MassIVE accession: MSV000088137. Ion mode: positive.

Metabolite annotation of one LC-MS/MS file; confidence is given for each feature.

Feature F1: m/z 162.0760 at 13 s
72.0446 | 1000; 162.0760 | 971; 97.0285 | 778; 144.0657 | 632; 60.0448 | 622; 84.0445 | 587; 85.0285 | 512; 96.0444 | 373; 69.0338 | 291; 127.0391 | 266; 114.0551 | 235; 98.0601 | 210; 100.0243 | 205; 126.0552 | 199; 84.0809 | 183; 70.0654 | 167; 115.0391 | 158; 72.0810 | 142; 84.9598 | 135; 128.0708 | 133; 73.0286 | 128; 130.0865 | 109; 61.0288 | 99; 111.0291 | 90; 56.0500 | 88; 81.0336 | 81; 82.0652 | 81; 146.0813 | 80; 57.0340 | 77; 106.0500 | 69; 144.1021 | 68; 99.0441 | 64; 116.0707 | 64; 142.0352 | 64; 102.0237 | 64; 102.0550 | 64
[M+H-H2O]+ of Glucosamine (C6H13NO5); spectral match. C1(O)OC(CO)C(O)C(O)C1N Ambiguous: 2-amino-3,4,5,6-tetrahydroxyhexanal (NC(C=O)C(O)C(O)C(O)CO) fits too.
Assigned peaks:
- m/z 162.0760 C6H12NO4+ precursor
- m/z 144.0657 C6H10NO3+ (loss of H2O)
- m/z 127.0391 C6H7O3+ (loss of H2O + NH3)
- m/z 126.0552 C6H8NO2+ (loss of 2 H2O)
- m/z 116.0707 C5H10NO2+ (loss of CH2O2)
- m/z 115.0391 C5H7O3+ (loss of CH5NO)
- m/z 114.0551 C5H8NO2+ (loss of CH4O2)
- m/z 102.0550 C4H8NO2+ (loss of C2H4O2)
- m/z 99.0441 C5H7O2+ (loss of CH5NO2)
- m/z 98.0601 C5H8NO+ (loss of CH2O2 + H2O)
- m/z 97.0285 C5H5O2+ (loss of CH7NO2)
- m/z 96.0444 C5H6NO+ (loss of CH6O3)
- m/z 85.0285 C4H5O2+ (loss of C2H7NO2)
- m/z 84.0445 C4H6NO+ (loss of C2H6O3)
- m/z 81.0336 C5H5O+ (loss of CH7NO3)
- m/z 73.0286 C3H5O2+ (loss of C3H7NO2)
- m/z 72.0446 C3H6NO+ (loss of C3H6O3)
- m/z 70.0654 C4H8N+ (loss of C2H4O4)
- m/z 69.0338 C4H5O+ (loss of C2H7NO3)
- m/z 61.0288 C2H5O2+
- m/z 60.0448 C2H6NO+
- m/z 57.0340 C3H5O+
- m/z 56.0500 C3H6N+

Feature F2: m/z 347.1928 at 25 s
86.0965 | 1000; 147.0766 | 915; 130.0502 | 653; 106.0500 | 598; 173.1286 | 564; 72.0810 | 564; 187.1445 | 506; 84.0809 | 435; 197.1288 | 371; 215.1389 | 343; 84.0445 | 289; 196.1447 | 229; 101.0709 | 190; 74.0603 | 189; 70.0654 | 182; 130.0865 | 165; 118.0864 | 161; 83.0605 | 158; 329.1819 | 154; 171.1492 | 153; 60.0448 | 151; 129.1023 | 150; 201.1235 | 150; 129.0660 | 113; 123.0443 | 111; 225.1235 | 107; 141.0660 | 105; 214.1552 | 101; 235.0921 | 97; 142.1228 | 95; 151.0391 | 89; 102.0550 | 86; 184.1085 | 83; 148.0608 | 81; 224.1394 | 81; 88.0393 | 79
Likely formula C14H26N4O6 ([M+H]+, ion C14H27N4O6+). (p = 0.97).
Assigned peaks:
- m/z 329.1819 C14H25N4O5+ (loss of H2O)
- m/z 235.0921 C8H15N2O6+
- m/z 225.1235 C11H17N2O3+
- m/z 224.1394 C11H18N3O2+
- m/z 215.1389 C10H19N2O3+
- m/z 214.1552 C10H20N3O2+
- m/z 201.1235 C9H17N2O3+
- m/z 197.1288 C10H17N2O2+
- m/z 196.1447 C10H18N3O+
- m/z 187.1445 C9H19N2O2+
- m/z 184.1085 C8H14N3O2+
- m/z 173.1286 C8H17N2O2+
- m/z 171.1492 C9H19N2O+
- m/z 151.0391 C8H7O3+
- m/z 148.0608 C5H10NO4+
- m/z 147.0766 C5H11N2O3+
- m/z 142.1228 C8H16NO+
- m/z 141.0660 C6H9N2O2+
- m/z 130.0865 C6H12NO2+
- m/z 130.0502 C5H8NO3+
- m/z 129.1023 C6H13N2O+
- m/z 129.0660 C5H9N2O2+
- m/z 123.0443 C7H7O2+
- m/z 118.0864 C5H12NO2+
- m/z 106.0500 C3H8NO3+
- m/z 102.0550 C4H8NO2+
- m/z 101.0709 C4H9N2O+
- m/z 88.0393 C3H6NO2+
- m/z 86.0965 C5H12N+
- m/z 84.0809 C5H10N+
- m/z 84.0445 C4H6NO+
- m/z 83.0605 C4H7N2+
- m/z 74.0603 C3H8NO+
- m/z 72.0810 C4H10N+
- m/z 70.0654 C4H8N+
- m/z 60.0448 C2H6NO+

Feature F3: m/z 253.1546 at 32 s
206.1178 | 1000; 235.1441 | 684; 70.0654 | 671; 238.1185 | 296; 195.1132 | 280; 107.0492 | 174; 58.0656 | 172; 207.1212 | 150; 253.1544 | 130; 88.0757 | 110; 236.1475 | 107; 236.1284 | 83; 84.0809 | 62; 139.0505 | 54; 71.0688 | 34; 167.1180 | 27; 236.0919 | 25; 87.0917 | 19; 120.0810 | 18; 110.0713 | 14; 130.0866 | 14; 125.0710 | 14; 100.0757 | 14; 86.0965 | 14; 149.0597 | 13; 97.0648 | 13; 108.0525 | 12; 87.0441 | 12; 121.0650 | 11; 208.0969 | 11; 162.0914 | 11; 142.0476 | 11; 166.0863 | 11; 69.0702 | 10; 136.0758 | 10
Likely formula C13H20N2O3 ([M+H]+, ion C13H21N2O3+). (p = 0.84).
Ranked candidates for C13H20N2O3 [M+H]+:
- NCCC(O)CNC(=O)CCc1ccc(O)cc1 (in silico) 16%
- 3-ethyl-6-[(4-hydroxyphenyl)methyl]piperazine-2,5-diol, CCC1NC(O)C(Cc2ccc(O)cc2)NC1O 6%
- none of these 78%
Assigned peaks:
- m/z 253.1544 C13H21N2O3+ precursor
- m/z 236.1284 C13H18NO3+ (loss of NH3)
- m/z 235.1441 C13H19N2O2+ (loss of H2O)
- m/z 206.1178 C12H16NO2+ (loss of CH5NO)
- m/z 195.1132 C10H15N2O2+ (loss of C3H6O)
- m/z 139.0505 C6H7N2O2+
- m/z 107.0492 C7H7O+
- m/z 88.0757 C4H10NO+
- m/z 84.0809 C5H10N+
- m/z 70.0654 C4H8N+
- m/z 58.0656 C3H8N+

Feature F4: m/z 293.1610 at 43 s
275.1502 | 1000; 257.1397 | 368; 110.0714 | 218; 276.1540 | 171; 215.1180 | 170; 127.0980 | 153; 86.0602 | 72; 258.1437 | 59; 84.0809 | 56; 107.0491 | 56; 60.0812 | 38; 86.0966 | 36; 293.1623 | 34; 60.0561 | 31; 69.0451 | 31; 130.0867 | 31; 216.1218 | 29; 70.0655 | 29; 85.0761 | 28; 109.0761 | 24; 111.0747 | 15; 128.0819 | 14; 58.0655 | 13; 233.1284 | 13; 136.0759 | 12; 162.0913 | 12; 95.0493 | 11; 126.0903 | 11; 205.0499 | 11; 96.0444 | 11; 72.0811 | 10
Best formula C14H20N4O3 as [M+H]+; not identified further.
Assigned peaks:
- m/z 293.1623 C14H21N4O3+ precursor
- m/z 275.1502 C14H19N4O2+ (loss of H2O)
- m/z 257.1397 C14H17N4O+ (loss of 2 H2O)
- m/z 215.1180 C13H15N2O+ (loss of CH6N2O2)
- m/z 127.0980 C5H11N4+
- m/z 110.0714 C5H8N3+
- m/z 107.0491 C7H7O+
- m/z 86.0602 C4H8NO+
- m/z 84.0809 C5H10N+

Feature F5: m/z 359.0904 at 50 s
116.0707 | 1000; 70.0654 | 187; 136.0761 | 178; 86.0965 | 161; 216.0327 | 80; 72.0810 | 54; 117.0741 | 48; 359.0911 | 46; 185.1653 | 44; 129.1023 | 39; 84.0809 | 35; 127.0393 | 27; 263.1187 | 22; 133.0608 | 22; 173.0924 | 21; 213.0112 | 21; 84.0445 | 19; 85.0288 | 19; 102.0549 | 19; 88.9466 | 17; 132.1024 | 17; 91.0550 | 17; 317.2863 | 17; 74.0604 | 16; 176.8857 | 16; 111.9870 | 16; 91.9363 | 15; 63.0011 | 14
Likely formula C14H18N2O7S ([M+H]+, ion C14H19N2O7S+). (p = 0.99).
Ranked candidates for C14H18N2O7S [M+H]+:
- NC(Cc1ccc(OS(=O)(=O)O)cc1)C(=O)N1CCCC1C(=O)O (in silico) 21%
- none of these 79%
Assigned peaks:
- m/z 359.0911 C14H19N2O7S+ precursor
- m/z 216.0327 C8H10NO4S+
- m/z 136.0761 C8H10NO+
- m/z 116.0707 C5H10NO2+
- m/z 86.0965 C5H12N+
- m/z 72.0810 C4H10N+
- m/z 70.0654 C4H8N+

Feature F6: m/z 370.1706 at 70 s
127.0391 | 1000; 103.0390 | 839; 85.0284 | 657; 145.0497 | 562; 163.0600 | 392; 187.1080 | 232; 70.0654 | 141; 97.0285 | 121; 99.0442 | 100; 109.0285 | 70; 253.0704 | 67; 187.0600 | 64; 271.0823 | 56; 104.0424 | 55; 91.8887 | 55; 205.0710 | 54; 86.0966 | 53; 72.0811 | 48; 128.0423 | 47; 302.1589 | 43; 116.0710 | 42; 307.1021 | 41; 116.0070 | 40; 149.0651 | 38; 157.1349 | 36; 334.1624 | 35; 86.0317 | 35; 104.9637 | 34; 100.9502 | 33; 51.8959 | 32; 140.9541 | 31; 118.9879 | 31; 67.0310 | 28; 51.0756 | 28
Likely formula C14H24O10 ([M+NH4]+, ion C14H28NO10+). (p = 0.97).
Ranked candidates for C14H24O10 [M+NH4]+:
- CCOC1OC(COC(=O)CC(C)(O)CC(=O)O)C(O)C(O)C1O 23%
- CCOC1OC(CO)C(OC(=O)CC(C)(O)CC(=O)O)C(O)C1O 7%
- none of these 70%
Assigned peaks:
- m/z 307.1021 C12H19O9+ (loss of C2H9NO)
- m/z 271.0823 C12H15O7+ (loss of C2H13NO3)
- m/z 253.0704 C12H13O6+
- m/z 205.0710 C8H13O6+
- m/z 187.0600 C8H11O5+
- m/z 163.0600 C6H11O5+
- m/z 145.0497 C6H9O4+
- m/z 127.0391 C6H7O3+
- m/z 109.0285 C6H5O2+
- m/z 103.0390 C4H7O3+
- m/z 99.0442 C5H7O2+
- m/z 97.0285 C5H5O2+
- m/z 85.0284 C4H5O2+

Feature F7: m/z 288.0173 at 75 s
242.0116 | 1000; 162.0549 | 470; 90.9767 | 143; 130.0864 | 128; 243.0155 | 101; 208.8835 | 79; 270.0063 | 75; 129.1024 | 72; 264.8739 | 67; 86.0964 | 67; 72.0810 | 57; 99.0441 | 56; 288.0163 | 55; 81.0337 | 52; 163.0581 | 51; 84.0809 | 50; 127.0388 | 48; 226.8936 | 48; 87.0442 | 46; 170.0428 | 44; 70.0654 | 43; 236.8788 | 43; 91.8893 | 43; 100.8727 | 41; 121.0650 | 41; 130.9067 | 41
Likely formula C10H9NO7S ([M+H]+, ion C10H10NO7S+). (p = 0.94).
Assigned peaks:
- m/z 288.0163 C10H10NO7S+ precursor
- m/z 270.0063 C10H8NO6S+ (loss of H2O)
- m/z 242.0116 C9H8NO5S+ (loss of CH2O2)
- m/z 162.0549 C9H8NO2+
- m/z 127.0388 C6H7O3+
- m/z 121.0650 C8H9O+
- m/z 99.0441 C5H7O2+
- m/z 87.0442 C4H7O2+
- m/z 81.0337 C5H5O+

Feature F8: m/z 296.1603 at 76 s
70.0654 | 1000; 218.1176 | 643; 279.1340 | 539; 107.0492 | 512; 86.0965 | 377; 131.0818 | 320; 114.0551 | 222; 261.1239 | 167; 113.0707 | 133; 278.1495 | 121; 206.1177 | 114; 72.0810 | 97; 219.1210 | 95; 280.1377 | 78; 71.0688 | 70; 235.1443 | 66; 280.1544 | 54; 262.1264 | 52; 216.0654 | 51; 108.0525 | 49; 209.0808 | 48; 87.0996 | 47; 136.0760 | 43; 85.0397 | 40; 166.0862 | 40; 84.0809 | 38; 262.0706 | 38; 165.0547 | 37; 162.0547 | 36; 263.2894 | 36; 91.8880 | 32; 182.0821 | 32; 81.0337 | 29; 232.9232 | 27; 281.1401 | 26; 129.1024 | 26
The ion is C14H22N3O4+. (p = 0.98).
Assigned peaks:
- m/z 279.1340 C14H19N2O4+ (loss of NH3)
- m/z 278.1495 C14H20N3O3+ (loss of H2O)
- m/z 261.1239 C14H17N2O3+ (loss of H2O + NH3)
- m/z 235.1443 C13H19N2O2+ (loss of CH3NO2)
- m/z 218.1176 C13H16NO2+ (loss of CH6N2O2)
- m/z 209.0808 C11H13O4+ (loss of C3H9N3)
- m/z 206.1177 C12H16NO2+ (loss of C2H6N2O2)
- m/z 166.0862 C9H12NO2+
- m/z 136.0760 C8H10NO+
- m/z 131.0818 C5H11N2O2+
- m/z 114.0551 C5H8NO2+
- m/z 113.0707 C5H9N2O+
- m/z 107.0492 C7H7O+
- m/z 86.0965 C5H12N+
- m/z 85.0397 C3H5N2O+
- m/z 72.0810 C4H10N+
- m/z 70.0654 C4H8N+

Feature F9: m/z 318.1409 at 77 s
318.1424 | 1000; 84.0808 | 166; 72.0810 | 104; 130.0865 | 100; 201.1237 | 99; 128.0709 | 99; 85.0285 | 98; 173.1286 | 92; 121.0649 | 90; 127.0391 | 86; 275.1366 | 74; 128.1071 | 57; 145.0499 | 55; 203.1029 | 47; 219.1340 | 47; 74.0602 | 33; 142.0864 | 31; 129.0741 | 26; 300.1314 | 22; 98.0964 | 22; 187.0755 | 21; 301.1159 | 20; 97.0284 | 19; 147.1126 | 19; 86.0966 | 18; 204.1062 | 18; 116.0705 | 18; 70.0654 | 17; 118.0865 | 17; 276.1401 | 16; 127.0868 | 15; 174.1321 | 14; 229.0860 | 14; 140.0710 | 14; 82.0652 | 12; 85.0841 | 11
Ion C11H20N5O6+; neutral C11H19N5O6, RDBE 5; structure open.
Assigned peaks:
- m/z 318.1424 C11H20N5O6+ precursor
- m/z 300.1314 C11H18N5O5+ (loss of H2O)
- m/z 219.1340 C9H19N2O4+ (loss of C2HN3O2)
- m/z 203.1029 C8H15N2O4+
- m/z 201.1237 C9H17N2O3+
- m/z 173.1286 C8H17N2O2+
- m/z 147.1126 C6H15N2O2+
- m/z 145.0499 C6H9O4+
- m/z 142.0864 C7H12NO2+
- m/z 140.0710 C7H10NO2+
- m/z 130.0865 C6H12NO2+
- m/z 128.1071 C7H14NO+
- m/z 128.0709 C6H10NO2+
- m/z 127.0868 C6H11N2O+
- m/z 127.0391 C6H7O3+
- m/z 121.0649 C8H9O+
- m/z 118.0865 C5H12NO2+
- m/z 116.0705 C5H10NO2+
- m/z 98.0964 C6H12N+
- m/z 97.0284 C5H5O2+
- m/z 86.0966 C5H12N+
- m/z 85.0285 C4H5O2+
- m/z 84.0808 C5H10N+
- m/z 82.0652 C5H8N+
- m/z 74.0602 C3H8NO+
- m/z 72.0810 C4H10N+
- m/z 70.0654 C4H8N+

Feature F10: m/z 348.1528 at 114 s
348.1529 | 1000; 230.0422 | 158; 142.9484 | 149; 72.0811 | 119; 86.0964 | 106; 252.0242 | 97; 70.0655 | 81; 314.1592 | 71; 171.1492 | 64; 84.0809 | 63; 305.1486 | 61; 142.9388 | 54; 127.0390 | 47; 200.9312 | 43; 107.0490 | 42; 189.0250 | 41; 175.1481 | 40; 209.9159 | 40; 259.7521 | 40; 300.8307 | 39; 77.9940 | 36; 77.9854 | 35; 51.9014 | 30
The ion is C15H23N3NaO5+. Another ion of the same compound would help confirm this. (p = 0.97).
Assigned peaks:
- m/z 348.1529 C15H23N3NaO5+ precursor
- m/z 230.0422 C10H9NNaO4+
- m/z 175.1481 C13H19+
- m/z 171.1492 C9H19N2O+
- m/z 127.0390 C6H7O3+
- m/z 107.0490 C7H7O+
- m/z 86.0964 C5H12N+
- m/z 84.0809 C5H10N+
- m/z 72.0811 C4H10N+
- m/z 70.0655 C4H8N+

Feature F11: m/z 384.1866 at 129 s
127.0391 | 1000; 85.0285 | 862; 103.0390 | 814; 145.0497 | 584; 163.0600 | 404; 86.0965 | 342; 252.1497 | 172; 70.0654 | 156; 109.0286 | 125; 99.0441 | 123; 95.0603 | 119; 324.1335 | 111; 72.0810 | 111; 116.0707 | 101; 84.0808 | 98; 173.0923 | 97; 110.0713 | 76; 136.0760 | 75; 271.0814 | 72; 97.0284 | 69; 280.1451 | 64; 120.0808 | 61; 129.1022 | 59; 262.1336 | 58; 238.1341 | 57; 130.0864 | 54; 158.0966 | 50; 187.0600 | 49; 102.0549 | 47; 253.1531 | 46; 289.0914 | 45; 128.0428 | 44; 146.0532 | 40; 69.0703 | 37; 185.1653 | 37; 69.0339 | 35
The ion is C15H30NO10+. (p = 1.00).
Assigned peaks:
- m/z 289.0914 C12H17O8+ (loss of C3H13NO2)
- m/z 271.0814 C12H15O7+
- m/z 187.0600 C8H11O5+
- m/z 163.0600 C6H11O5+
- m/z 158.0966 C11H12N+
- m/z 145.0497 C6H9O4+
- m/z 127.0391 C6H7O3+
- m/z 109.0286 C6H5O2+
- m/z 103.0390 C4H7O3+
- m/z 99.0441 C5H7O2+
- m/z 97.0284 C5H5O2+
- m/z 85.0285 C4H5O2+

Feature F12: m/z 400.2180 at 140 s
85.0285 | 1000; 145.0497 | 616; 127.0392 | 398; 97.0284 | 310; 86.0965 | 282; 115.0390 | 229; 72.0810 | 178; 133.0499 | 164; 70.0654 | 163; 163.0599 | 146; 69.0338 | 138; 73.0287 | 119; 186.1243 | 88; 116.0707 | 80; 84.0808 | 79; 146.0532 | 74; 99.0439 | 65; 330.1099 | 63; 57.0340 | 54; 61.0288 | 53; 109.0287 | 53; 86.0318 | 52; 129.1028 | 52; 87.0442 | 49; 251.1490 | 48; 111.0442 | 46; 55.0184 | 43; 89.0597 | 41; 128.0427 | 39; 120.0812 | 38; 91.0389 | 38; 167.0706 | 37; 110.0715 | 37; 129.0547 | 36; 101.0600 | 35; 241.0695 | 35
The ion is C16H34NO10+. (p = 1.00).
Assigned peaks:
- m/z 251.1490 C11H23O6+
- m/z 163.0599 C6H11O5+
- m/z 145.0497 C6H9O4+
- m/z 133.0499 C5H9O4+
- m/z 127.0392 C6H7O3+
- m/z 115.0390 C5H7O3+
- m/z 111.0442 C6H7O2+
- m/z 109.0287 C6H5O2+
- m/z 99.0439 C5H7O2+
- m/z 97.0284 C5H5O2+
- m/z 89.0597 C4H9O2+
- m/z 87.0442 C4H7O2+
- m/z 85.0285 C4H5O2+
- m/z 73.0287 C3H5O2+
- m/z 69.0338 C4H5O+
- m/z 61.0288 C2H5O2+
- m/z 57.0340 C3H5O+
- m/z 55.0184 C3H3O+

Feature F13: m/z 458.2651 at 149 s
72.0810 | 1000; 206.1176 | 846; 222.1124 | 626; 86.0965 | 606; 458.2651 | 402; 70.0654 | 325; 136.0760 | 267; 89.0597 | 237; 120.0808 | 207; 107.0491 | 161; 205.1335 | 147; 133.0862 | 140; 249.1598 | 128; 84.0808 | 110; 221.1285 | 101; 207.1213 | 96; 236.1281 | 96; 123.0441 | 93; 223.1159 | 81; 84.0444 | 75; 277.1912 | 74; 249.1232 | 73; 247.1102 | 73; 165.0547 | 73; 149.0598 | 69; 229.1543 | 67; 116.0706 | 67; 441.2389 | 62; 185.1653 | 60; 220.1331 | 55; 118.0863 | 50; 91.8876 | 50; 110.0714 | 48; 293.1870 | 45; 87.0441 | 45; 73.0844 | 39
Likely formula C25H35N3O5 ([M+H]+, ion C25H36N3O5+). Class: Phenols. (p = 0.94).
Ranked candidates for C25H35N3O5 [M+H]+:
- NCCCCN(CCCNC(=O)CCc1ccc(O)cc1)C(=O)CCc1ccc(O)c(O)c1 (in silico) 10%
- NCCCCN(CCCNC(=O)CCc1ccc(O)c(O)c1)C(=O)CCc1ccc(O)cc1 (in silico) 6%
- none of these 84%
Assigned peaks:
- m/z 458.2651 C25H36N3O5+ precursor
- m/z 441.2389 C25H33N2O5+ (loss of NH3)
- m/z 293.1870 C16H25N2O3+
- m/z 277.1912 C16H25N2O2+
- m/z 249.1598 C14H21N2O2+
- m/z 249.1232 C13H17N2O3+
- m/z 236.1281 C13H18NO3+
- m/z 229.1543 C11H21N2O3+
- m/z 222.1124 C12H16NO3+
- m/z 221.1285 C12H17N2O2+
- m/z 220.1331 C13H18NO2+
- m/z 206.1176 C12H16NO2+
- m/z 205.1335 C12H17N2O+
- m/z 185.1653 C10H21N2O+
- m/z 165.0547 C9H9O3+
- m/z 149.0598 C9H9O2+
- m/z 136.0760 C8H10NO+
- m/z 123.0441 C7H7O2+
- m/z 120.0808 C8H10N+
- m/z 118.0863 C5H12NO2+
- m/z 116.0706 C5H10NO2+
- m/z 110.0714 C5H8N3+
- m/z 107.0491 C7H7O+
- m/z 87.0441 C4H7O2+
- m/z 86.0965 C5H12N+
- m/z 84.0808 C5H10N+
- m/z 84.0444 C4H6NO+
- m/z 72.0810 C4H10N+
- m/z 70.0654 C4H8N+

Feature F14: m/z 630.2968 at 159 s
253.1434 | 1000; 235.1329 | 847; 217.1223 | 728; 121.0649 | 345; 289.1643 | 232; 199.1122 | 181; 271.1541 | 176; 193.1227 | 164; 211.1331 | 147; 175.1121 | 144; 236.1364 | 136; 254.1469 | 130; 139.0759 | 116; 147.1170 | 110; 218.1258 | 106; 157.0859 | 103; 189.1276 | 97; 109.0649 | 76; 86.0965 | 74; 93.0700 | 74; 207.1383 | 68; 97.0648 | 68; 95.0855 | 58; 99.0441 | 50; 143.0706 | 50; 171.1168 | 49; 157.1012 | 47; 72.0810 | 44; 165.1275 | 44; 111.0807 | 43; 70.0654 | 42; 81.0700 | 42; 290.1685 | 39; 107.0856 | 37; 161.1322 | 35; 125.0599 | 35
Likely formula C26H44O16 ([M+NH4]+, ion C26H48NO16+). (p = 0.99).
Ranked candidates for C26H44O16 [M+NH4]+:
- CC(CC=CCC(C)C(CC(=O)O)OC1OC(CO)C(O)C(O)C1O)C(CC(=O)O)OC1OC(CO)C(O)C(O)C1O 17%
- none of these 83%
Assigned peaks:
- m/z 289.1643 C14H25O6+
- m/z 271.1541 C14H23O5+
- m/z 253.1434 C14H21O4+
- m/z 235.1329 C14H19O3+
- m/z 217.1223 C14H17O2+
- m/z 211.1331 C12H19O3+
- m/z 207.1383 C13H19O2+
- m/z 199.1122 C14H15O+
- m/z 193.1227 C12H17O2+
- m/z 189.1276 C13H17O+
- m/z 175.1121 C12H15O+
- m/z 171.1168 C13H15+
- m/z 165.1275 C11H17O+
- m/z 157.1012 C12H13+
- m/z 157.0859 C8H13O3+
- m/z 147.1170 C11H15+
- m/z 143.0706 C7H11O3+
- m/z 139.0759 C8H11O2+
- m/z 121.0649 C8H9O+
- m/z 111.0807 C7H11O+
- m/z 109.0649 C7H9O+
- m/z 99.0441 C5H7O2+
- m/z 97.0648 C6H9O+
- m/z 95.0855 C7H11+
- m/z 93.0700 C7H9+
- m/z 81.0700 C6H9+

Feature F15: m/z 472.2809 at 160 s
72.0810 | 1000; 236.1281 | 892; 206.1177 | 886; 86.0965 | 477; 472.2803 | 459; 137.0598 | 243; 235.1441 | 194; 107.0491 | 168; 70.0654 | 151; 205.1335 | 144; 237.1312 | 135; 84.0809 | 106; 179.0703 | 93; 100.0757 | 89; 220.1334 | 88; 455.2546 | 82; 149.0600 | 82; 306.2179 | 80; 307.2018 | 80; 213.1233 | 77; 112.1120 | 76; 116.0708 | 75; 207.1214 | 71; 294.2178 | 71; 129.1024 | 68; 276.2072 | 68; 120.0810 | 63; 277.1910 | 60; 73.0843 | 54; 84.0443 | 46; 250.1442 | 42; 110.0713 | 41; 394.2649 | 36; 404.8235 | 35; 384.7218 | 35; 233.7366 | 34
Likely formula C26H37N3O5 ([M+H]+, ion C26H38N3O5+). (p = 0.93).
Ranked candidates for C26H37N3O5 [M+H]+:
- COc1cc(CCC(=O)NCCCN(CCCCN)C(=O)CCc2ccc(O)cc2)ccc1O (in silico) 12%
- COc1cc(CCC(=O)N(CCCCN)CCCNC(=O)CCc2ccc(O)cc2)ccc1O (in silico) 5%
- none of these 83%
Assigned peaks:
- m/z 472.2803 C26H38N3O5+ precursor
- m/z 455.2546 C26H35N2O5+ (loss of NH3)
- m/z 307.2018 C17H27N2O3+
- m/z 306.2179 C17H28N3O2+
- m/z 294.2178 C16H28N3O2+
- m/z 277.1910 C16H25N2O2+
- m/z 276.2072 C16H26N3O+
- m/z 250.1442 C14H20NO3+
- m/z 236.1281 C13H18NO3+
- m/z 235.1441 C13H19N2O2+
- m/z 220.1334 C13H18NO2+
- m/z 213.1233 C10H17N2O3+
- m/z 206.1177 C12H16NO2+
- m/z 205.1335 C12H17N2O+
- m/z 179.0703 C10H11O3+
- m/z 149.0600 C9H9O2+
- m/z 137.0598 C8H9O2+
- m/z 129.1024 C6H13N2O+
- m/z 120.0810 C8H10N+
- m/z 116.0708 C5H10NO2+
- m/z 112.1120 C7H14N+
- m/z 110.0713 C5H8N3+
- m/z 107.0491 C7H7O+
- m/z 100.0757 C5H10NO+
- m/z 86.0965 C5H12N+
- m/z 84.0809 C5H10N+
- m/z 84.0443 C4H6NO+
- m/z 72.0810 C4H10N+
- m/z 70.0654 C4H8N+

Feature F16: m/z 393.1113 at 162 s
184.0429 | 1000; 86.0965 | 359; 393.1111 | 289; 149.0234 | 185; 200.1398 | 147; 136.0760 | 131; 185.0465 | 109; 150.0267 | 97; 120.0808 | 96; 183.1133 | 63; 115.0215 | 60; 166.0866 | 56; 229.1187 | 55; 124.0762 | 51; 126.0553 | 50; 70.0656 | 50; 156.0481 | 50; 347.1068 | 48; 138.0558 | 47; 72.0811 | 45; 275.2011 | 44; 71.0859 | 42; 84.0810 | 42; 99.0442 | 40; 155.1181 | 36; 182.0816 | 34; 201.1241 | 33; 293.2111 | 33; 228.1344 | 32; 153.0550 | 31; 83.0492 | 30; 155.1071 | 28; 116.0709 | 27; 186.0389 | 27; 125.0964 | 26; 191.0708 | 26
Best ion formula, uncertain: C18H21N2O6S+. (p = 0.68).
Assigned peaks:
- m/z 393.1111 C18H21N2O6S+ precursor
- m/z 347.1068 C17H19N2O4S+ (loss of CH2O2)
- m/z 229.1187 C10H17N2O4+
- m/z 184.0429 C8H10NO2S+
- m/z 183.1133 C9H15N2O2+
- m/z 166.0866 C9H12NO2+
- m/z 156.0481 C7H10NOS+
- m/z 149.0234 C8H5O3+
- m/z 138.0558 C7H8NO2+
- m/z 136.0760 C8H10NO+
- m/z 126.0553 C6H8NO2+
- m/z 124.0762 C7H10NO+
- m/z 120.0808 C8H10N+
- m/z 115.0215 C5H7OS+
- m/z 86.0965 C5H12N+
- m/z 84.0810 C5H10N+
- m/z 72.0811 C4H10N+
- m/z 71.0859 C5H11+
- m/z 70.0656 C4H8N+

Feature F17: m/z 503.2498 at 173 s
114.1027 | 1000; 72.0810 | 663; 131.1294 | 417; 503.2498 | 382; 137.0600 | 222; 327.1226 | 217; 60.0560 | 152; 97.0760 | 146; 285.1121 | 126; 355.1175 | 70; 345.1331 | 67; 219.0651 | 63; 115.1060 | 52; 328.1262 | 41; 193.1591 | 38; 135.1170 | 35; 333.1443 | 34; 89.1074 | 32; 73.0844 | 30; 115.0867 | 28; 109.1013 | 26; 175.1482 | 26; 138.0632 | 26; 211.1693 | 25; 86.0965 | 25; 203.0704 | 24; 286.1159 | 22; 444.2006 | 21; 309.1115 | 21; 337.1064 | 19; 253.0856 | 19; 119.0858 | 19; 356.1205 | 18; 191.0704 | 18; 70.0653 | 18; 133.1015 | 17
Likely formula C25H34N4O7 ([M+H]+, ion C25H35N4O7+). (p = 0.95).
Assigned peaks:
- m/z 503.2498 C25H35N4O7+ precursor
- m/z 355.1175 C20H19O6+
- m/z 345.1331 C19H21O6+
- m/z 327.1226 C19H19O5+
- m/z 285.1121 C17H17O4+
- m/z 219.0651 C12H11O4+
- m/z 137.0600 C8H9O2+
- m/z 131.1294 C5H15N4+
- m/z 114.1027 C5H12N3+
- m/z 97.0760 C5H9N2+
- m/z 72.0810 C4H10N+

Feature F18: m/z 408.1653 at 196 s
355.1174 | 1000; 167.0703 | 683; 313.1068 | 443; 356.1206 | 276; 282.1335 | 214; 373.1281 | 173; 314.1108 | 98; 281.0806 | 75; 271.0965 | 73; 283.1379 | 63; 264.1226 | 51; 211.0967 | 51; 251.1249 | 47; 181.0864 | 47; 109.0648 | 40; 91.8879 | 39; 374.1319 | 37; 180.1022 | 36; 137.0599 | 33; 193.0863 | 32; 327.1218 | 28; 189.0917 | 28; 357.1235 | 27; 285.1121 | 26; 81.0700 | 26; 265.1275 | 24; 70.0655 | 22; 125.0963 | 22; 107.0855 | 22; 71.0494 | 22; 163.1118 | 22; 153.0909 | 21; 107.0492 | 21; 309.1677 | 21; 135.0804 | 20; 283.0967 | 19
The ion is C20H26NO8+. (p = 0.99).
Assigned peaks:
- m/z 373.1281 C20H21O7+ (loss of H2O + NH3)
- m/z 355.1174 C20H19O6+ (loss of 2 H2O + NH3)
- m/z 313.1068 C18H17O5+ (loss of C2H9NO3)
- m/z 282.1335 C14H20NO5+
- m/z 281.0806 C17H13O4+
- m/z 271.0965 C16H15O4+
- m/z 264.1226 C14H18NO4+
- m/z 211.0967 C11H15O4+
- m/z 181.0864 C10H13O3+
- m/z 167.0703 C9H11O3+
- m/z 109.0648 C7H9O+
